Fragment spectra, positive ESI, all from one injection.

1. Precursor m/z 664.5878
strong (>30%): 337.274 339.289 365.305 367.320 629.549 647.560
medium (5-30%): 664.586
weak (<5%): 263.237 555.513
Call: diacylglycerol; DG 38:3; C41H74O5; [M+NH4]+. tR 8.2 min.
Peaks:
- 664.586 = C41H78NO5+ (precursor)
- 647.560 = C41H75O5+
- 629.549 = C41H73O4+
- 367.320 = C23H43O3+
- 365.305 = C23H41O3+
- 339.289 = C21H39O3+
- 337.274 = C21H37O3+

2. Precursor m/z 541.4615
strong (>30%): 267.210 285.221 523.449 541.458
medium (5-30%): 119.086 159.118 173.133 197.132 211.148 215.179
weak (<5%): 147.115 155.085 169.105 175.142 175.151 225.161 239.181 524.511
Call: Ion formula probably C36H61O3+. Confidence 0.54. tR 8.2 min.
Peaks:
- 541.458 = C36H61O3+ (precursor)
- 523.449 = C36H59O2+
- 285.221 = C20H29O+
- 267.210 = C20H27+
- 239.181 = C18H23+
- 215.179 = C16H23+
- 211.148 = C16H19+
- 197.132 = C15H17+
- 173.133 = C13H17+
- 155.085 = C12H11+
- 119.086 = C9H11+

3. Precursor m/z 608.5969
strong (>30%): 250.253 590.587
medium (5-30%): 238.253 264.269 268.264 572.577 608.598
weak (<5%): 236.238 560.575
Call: Ion C39H78NO3+, likely [M+H]+ of C39H77NO3; structure open. Likely class: Sphingolipids. Confidence 0.99. tR 8.2 min.
Peaks:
- 608.598 = C39H78NO3+ (precursor)
- 590.587 = C39H76NO2+
- 572.577 = C39H74NO+
- 560.575 = C38H74NO+
- 268.264 = C17H34NO+
- 264.269 = C18H34N+
- 250.253 = C17H32N+
- 238.253 = C16H32N+
- 236.238 = C16H30N+

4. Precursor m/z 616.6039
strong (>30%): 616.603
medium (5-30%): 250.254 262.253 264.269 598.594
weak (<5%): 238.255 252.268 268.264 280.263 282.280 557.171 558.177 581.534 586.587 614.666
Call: Ion formula C41H78NO2+; adduct and structure open. Likely class: Fatty Acyls. Confidence 1.00. tR 8.3 min.
Peaks:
- 616.603 = C41H78NO2+ (precursor)
- 598.594 = C41H76NO+
- 280.263 = C18H34NO+
- 268.264 = C17H34NO+
- 264.269 = C18H34N+
- 262.253 = C18H32N+
- 250.254 = C17H32N+

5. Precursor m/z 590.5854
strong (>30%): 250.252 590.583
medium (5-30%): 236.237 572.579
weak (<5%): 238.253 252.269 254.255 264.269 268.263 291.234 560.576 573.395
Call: Ion formula C39H76NO2+; adduct and structure open. Likely class: Sphingolipids. Confidence 0.99. Co-elutes with scan 3, which gives this ion as a fragment: possibly formed in the source. tR 8.3 min.
Peaks:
- 590.583 = C39H76NO2+ (precursor)
- 572.579 = C39H74NO+
- 560.576 = C38H74NO+
- 268.263 = C17H34NO+
- 264.269 = C18H34N+
- 250.252 = C17H32N+
- 238.253 = C16H32N+
- 236.237 = C16H30N+

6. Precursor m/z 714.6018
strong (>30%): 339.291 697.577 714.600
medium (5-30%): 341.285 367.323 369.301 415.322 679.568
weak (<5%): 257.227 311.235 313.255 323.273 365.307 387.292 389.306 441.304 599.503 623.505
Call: DG 18:1_24:5, C45H76O5, [M+NH4]+; diacylglycerol by its class-specific fragments. Chain lengths come from the fragments; sn-positions and double-bond positions are open. tR 8.1 min.
Peaks:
- 714.600 = C45H80NO5+ (precursor)
- 697.577 = C45H77O5+
- 679.568 = C45H75O4+
- 415.322 = C27H43O3+
- 369.301 = C22H41O4+
- 341.285 = C24H37O+
- 339.291 = C21H39O3+
- 323.273 = C24H35+

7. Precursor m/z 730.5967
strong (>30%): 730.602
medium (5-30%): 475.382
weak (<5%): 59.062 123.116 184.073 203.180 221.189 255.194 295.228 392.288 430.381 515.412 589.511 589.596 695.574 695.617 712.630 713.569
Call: [M+NH4]+ of TG 42:5, C45H76O6 (rule-based lipid annotation). tR 8.3 min.
Peaks:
- 730.602 = C45H80NO6+ (precursor)
- 713.569 = C45H77O6+
- 515.412 = C33H55O4+
- 295.228 = C18H31O3+
- 255.194 = C15H27O3+
- 221.189 = C15H25O+
- 203.180 = C15H23+
- 123.116 = C9H15+

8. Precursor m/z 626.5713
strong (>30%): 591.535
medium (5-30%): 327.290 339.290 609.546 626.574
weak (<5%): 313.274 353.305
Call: Level 3: DG 17:0_18:1 | C38H72O5 | [M+NH4]+. tR 8.2 min.
Peaks:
- 626.574 = C38H76NO5+ (precursor)
- 609.546 = C38H73O5+
- 591.535 = C38H71O4+
- 353.305 = C22H41O3+
- 339.290 = C21H39O3+
- 327.290 = C20H39O3+
- 313.274 = C19H37O3+

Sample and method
Organism: Mus musculus
This injection: genotype: knockout; method: QTOF positive mode; material: liver; medium: high fat diet for 10 weeks
Title: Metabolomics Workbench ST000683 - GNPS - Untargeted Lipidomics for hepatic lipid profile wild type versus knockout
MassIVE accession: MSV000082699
